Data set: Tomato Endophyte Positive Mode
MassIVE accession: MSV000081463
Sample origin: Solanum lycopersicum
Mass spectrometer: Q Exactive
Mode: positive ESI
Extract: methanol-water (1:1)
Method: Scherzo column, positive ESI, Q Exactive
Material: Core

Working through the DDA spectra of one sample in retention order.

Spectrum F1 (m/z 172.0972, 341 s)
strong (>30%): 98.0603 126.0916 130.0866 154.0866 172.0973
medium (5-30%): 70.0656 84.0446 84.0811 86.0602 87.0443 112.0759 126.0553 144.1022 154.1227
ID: C8H14NO3+; most likely C8H13NO3 as [M+H]+. No structure assigned. Confidence 0.72.

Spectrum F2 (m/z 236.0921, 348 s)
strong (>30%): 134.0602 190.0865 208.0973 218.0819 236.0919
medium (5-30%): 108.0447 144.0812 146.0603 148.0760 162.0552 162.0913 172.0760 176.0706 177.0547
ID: The ion is C12H14NO4+. Confidence 0.99.

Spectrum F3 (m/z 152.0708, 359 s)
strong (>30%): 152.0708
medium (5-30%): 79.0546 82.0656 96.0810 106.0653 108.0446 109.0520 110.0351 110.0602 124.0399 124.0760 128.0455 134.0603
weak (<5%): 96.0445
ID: The ion is C8H10NO2+. Confidence 1.00.

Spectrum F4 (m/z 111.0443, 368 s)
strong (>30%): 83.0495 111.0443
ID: The ion is C6H7O2+. Confidence 1.00.

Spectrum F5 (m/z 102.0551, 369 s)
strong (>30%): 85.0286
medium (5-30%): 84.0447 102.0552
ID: C4H8NO2+; most likely C4H7NO2 as [M+H]+. No structure assigned. Confidence 0.88.
Candidates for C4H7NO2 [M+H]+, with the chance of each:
Acetoacetamide, CC(=O)CC(N)=O (16%)
4-aminobut-2-enoic acid, NCC=CC(=O)O (6%)
5-aminooxolan-2-one, NC1CCC(=O)O1 (4%)
O=C1CCC(O)N1 (4%)
4-oxobutanamide, NC(=O)CCC=O (3%)
not listed (67%)

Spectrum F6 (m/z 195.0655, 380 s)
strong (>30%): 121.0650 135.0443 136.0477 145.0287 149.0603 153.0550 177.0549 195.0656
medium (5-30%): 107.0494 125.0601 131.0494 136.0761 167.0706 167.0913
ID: C10H11O4+; most likely C10H10O4 as [M+H]+. No structure assigned. Confidence 0.83.

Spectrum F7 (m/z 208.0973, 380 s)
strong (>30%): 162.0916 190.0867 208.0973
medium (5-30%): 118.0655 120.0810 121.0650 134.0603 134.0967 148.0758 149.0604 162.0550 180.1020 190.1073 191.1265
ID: The ion is C11H14NO3+. Confidence 1.00.

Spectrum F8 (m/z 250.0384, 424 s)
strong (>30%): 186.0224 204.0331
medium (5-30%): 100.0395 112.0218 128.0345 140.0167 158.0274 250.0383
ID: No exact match. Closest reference: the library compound, O=C(O)CCC(NC(CS)C(=O)O)C(=O)O ([M+H]+ 252.0536), shifted by -2.0157 (-H2). Ion C8H12NO6S+, neutral C8H11NO6S. Reads as two fewer hydrogens (one more ring or double bond). The scaffold is a hypothesis.

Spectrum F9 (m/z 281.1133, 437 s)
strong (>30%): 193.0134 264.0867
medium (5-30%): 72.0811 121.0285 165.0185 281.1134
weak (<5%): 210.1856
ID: C13H17N2O5+; most likely C13H16N2O5 as [M+H]+. No structure assigned. Likely class: Benzene and substituted derivatives. Confidence 0.99.
Candidates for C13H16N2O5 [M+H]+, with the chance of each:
NCCCCNC(=O)c1cc(C(=O)O)cc(C(=O)O)c1 (in silico) (15%)
NCCCCNC(=O)c1c(O)cc(=O)c(O)cc1C=O (in silico) (3%)
not listed (82%)

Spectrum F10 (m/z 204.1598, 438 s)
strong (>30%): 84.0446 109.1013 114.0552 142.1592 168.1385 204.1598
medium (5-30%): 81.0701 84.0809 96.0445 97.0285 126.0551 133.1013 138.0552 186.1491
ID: The ion is C10H22NO3+. Confidence 0.99.

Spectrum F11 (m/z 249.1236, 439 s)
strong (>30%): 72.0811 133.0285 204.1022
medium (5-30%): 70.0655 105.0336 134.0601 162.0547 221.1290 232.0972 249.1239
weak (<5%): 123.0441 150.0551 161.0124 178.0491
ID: The ion is C13H17N2O3+. Confidence 0.98.
Candidates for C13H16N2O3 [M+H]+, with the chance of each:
NCCCCNC(=O)C=CC1=CC(=O)C(=O)C=C1 (in silico) (17%)
not listed (83%)

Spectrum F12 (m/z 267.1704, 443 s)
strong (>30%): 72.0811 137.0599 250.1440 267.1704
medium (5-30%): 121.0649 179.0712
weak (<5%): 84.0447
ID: C14H23N2O3+; most likely C14H22N2O3 as [M+H]+. No structure assigned. Likely class: Phenols. Confidence 0.99.
Candidates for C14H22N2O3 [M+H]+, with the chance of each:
COc1cc(CCC(=O)NCCCCN)ccc1O (59%)
not listed (41%)

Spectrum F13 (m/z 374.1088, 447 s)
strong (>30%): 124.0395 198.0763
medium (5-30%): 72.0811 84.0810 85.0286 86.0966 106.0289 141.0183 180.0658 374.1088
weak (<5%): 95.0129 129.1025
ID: The ion is C15H20NO10+. Likely class: Organooxygen compounds. Confidence 1.00.

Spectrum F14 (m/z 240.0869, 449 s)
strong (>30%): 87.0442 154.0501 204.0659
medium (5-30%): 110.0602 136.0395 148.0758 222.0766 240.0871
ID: C11H14NO5+; most likely C11H13NO5 as [M+H]+. No structure assigned. Likely class: Carboxylic acids and derivatives. Confidence 1.00.
Candidates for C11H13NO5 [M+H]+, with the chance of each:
O=C(O)CCCNc1cc(C(=O)O)ccc1O (in silico) (13%)
Nc1ccc(C(=O)O)cc1OCCCC(=O)O (in silico) (4%)
not listed (83%)

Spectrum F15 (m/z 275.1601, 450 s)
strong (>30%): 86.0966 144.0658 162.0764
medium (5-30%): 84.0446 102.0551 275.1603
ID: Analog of Leu-Glu (CC(C)CC(N)C(=O)NC(CCC(=O)O)C(=O)O); mass difference +14.0157, +CH2. Likely C12H22N2O5, observed as [M+H]+. Probably one more CH2 (methylated form or homolog); the site is not known. Treat the relationship as a lead only.

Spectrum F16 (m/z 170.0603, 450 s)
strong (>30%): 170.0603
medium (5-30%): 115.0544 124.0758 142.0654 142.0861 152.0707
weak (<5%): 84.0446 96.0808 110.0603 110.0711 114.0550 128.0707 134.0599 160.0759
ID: The ion is C11H8NO+. Confidence 1.00.

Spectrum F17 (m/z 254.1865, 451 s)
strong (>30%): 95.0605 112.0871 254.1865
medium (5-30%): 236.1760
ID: C13H24N3O2+; most likely C13H23N3O2 as [M+H]+. No structure assigned. Likely class: Fatty Acyls. Confidence 0.99.
Candidates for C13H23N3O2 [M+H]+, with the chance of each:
CCCCCC(O)CC(=O)NCCc1cnc[nH]1 (in silico) (13%)
not listed (87%)

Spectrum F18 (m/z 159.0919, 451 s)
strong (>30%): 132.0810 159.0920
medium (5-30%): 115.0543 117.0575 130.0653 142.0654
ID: C10H11N2+; most likely C10H10N2 as [M+H]+. No structure assigned. Confidence 0.81.
Candidates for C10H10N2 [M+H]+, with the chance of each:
1,2,3,4-tetrahydropyrrolo[2,3-b]indole, c1ccc2c3c([nH]c2c1)NCC3 (15%)
not listed (85%)

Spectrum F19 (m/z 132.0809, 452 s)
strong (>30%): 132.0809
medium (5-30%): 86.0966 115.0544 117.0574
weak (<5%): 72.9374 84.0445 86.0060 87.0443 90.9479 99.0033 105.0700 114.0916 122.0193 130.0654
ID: The ion is C9H10N+. Likely class: Indoles and derivatives. Confidence 1.00.

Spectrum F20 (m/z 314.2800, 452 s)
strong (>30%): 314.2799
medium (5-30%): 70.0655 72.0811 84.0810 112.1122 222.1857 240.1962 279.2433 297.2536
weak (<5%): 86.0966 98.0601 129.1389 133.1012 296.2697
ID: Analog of 3-hydroxydecanoyl spermidine (CCCCCCCC(O)CC(=O)NCCCCNCCCN); mass difference -2.0157, -H2. Formula C17H35N3O2, [M+H]+. The scaffold is a hypothesis.

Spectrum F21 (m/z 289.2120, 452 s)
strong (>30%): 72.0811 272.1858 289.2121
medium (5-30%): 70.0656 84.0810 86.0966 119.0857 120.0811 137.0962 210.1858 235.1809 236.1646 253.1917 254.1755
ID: Ion formula probably C14H29N2O4+. Confidence 0.89.

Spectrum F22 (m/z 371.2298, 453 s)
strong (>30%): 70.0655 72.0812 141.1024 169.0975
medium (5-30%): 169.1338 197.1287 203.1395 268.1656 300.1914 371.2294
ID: C17H31N4O5+; most likely C17H30N4O5 as [M+H]+. No structure assigned. Likely class: Polypeptides. Confidence 0.94.
Candidates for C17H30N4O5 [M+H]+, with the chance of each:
COC(=O)C(C)NC(=O)C(NC(=O)C1CCCN1C(=O)C(C)N)C(C)C (in silico) (13%)
not listed (87%)

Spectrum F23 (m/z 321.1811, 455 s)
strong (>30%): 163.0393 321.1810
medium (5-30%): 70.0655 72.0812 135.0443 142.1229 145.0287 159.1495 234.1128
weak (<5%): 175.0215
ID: C17H25N2O4+; most likely C17H24N2O4 as [M+H]+. No structure assigned. Likely class: Cinnamic acids and derivatives. Confidence 0.99.
Candidates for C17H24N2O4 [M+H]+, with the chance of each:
CC(C)C(=O)NCCCCNC(=O)C=Cc1ccc(O)c(O)c1 (in silico) (12%)
CCCC(=O)NCCCCNC(=O)C=Cc1ccc(O)c(O)c1 (in silico) (4%)
O=C(C=Cc1ccc(O)c(O)c1)NCCCCN1CCOCC1 (in silico) (3%)
not listed (81%)

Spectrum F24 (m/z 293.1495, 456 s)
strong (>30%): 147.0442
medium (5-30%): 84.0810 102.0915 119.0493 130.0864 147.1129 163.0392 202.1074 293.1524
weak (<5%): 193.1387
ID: C15H21N2O4+; most likely C15H20N2O4 as [M+H]+. No structure assigned. Likely class: Cinnamic acids and derivatives. Confidence 0.98.
Candidates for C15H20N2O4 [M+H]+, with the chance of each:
NC(CCCCNC(=O)C=Cc1ccc(O)cc1)C(=O)O (in silico) (25%)
not listed (75%)

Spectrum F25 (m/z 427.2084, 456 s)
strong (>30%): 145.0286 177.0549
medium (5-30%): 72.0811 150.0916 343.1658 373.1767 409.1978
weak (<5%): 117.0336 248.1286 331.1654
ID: C20H31N2O8+; most likely C20H30N2O8 as [M+H]+. No structure assigned. Confidence 0.96.
Candidates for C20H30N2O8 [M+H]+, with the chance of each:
COc1cc(C=CC(=O)NCCCCNCC(=O)C(O)C(O)C(O)CO)ccc1O (in silico) (22%)
not listed (78%)

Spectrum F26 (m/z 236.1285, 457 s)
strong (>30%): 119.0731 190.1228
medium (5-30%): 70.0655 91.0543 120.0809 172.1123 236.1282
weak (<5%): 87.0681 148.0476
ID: C13H18NO3+; most likely C13H17NO3 as [M+H]+. No structure assigned. Likely class: Carboxylic acids and derivatives. Confidence 0.99.
Candidates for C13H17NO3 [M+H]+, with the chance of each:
CC(=O)C(C)NC(Cc1ccccc1)C(=O)O (in silico) (19%)
not listed (81%)

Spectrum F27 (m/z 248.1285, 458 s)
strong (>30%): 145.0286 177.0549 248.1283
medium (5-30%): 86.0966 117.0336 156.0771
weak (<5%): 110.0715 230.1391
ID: The ion is C14H18NO3+. Likely class: Cinnamic acids and derivatives. Confidence 0.99.

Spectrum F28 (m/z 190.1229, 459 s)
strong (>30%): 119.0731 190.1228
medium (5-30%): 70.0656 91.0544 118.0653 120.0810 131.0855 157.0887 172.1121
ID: The ion is C12H16NO+. Possibly formed in the source. Confidence 0.99.

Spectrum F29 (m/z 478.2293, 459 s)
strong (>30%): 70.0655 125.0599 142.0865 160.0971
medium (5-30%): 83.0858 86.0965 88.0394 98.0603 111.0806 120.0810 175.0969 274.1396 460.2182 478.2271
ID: Formula only (level 4): ion C21H36NO11+; adduct uncertain.

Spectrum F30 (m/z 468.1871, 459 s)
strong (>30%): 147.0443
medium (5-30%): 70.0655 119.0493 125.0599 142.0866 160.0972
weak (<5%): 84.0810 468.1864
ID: The ion is C22H30NO10+. Likely class: Cinnamic acids and derivatives. Confidence 0.99.

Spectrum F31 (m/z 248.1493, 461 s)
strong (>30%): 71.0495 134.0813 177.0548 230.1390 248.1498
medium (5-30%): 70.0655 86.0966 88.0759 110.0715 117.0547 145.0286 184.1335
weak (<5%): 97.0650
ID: C11H22NO5+; most likely C11H21NO5 as [M+H]+. No structure assigned. Confidence 0.99.

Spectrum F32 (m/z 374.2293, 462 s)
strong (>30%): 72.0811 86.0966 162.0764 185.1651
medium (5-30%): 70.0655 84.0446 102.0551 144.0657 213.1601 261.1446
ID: C17H32N3O6+; most likely C17H31N3O6 as [M+H]+. No structure assigned. Confidence 0.99.

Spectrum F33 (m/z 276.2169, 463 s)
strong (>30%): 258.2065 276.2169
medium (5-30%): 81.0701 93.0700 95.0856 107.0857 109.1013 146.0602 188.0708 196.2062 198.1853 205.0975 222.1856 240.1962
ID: C14H30NO4+; most likely C14H29NO4 as [M+H]+. No structure assigned. Confidence 0.98.
